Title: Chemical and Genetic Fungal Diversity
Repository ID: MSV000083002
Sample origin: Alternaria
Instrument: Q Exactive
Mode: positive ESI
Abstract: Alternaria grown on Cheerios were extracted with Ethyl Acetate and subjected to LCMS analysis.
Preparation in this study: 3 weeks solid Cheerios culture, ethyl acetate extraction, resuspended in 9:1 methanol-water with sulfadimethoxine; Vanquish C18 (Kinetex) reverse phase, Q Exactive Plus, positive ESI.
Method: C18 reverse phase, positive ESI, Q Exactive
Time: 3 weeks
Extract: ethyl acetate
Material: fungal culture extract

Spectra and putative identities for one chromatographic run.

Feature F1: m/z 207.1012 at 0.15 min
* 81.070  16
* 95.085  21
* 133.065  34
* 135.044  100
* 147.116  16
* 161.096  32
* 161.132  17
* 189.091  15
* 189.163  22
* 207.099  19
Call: Composition C12H15O3+; not identified further. Confidence 0.99.
Peaks:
  81.070 C6H9+
  95.085 C7H11+
  133.065 C9H9O+ (C3H6O2 lost)
  135.044 C8H7O2+ (C4H8O lost)
  161.096 C11H13O+ (CH2O2 lost)
  189.091 C12H13O2+ (H2O lost)
  207.099 C12H15O3+ (precursor)

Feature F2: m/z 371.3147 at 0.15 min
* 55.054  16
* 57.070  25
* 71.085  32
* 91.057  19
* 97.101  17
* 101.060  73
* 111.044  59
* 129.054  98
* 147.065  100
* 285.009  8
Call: Tentative: Di(2-ethylhexyl) adipate (C22H42O4, [M+H]+), CCCCC(CC)COC(=O)CCCCC(=O)OCC(CC)CCCC, or a close isomer.
Peaks:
  55.054 C4H7+
  57.070 C4H9+
  71.085 C5H11+
  101.060 C5H9O2+
  111.044 C6H7O2+
  129.054 C6H9O3+
  147.065 C6H11O4+

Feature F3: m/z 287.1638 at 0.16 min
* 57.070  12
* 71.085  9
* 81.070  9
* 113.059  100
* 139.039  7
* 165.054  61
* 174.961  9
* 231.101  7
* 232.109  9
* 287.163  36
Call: Composition C18H23O3+; not identified further. Confidence 0.99.
Peaks:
  57.070 C4H9+
  71.085 C5H11+
  81.070 C6H9+
  113.059 C6H9O2+
  139.039 C7H7O3+
  165.054 C9H9O3+
  231.101 C14H15O3+ (C4H8 lost)
  287.163 C18H23O3+ (precursor)
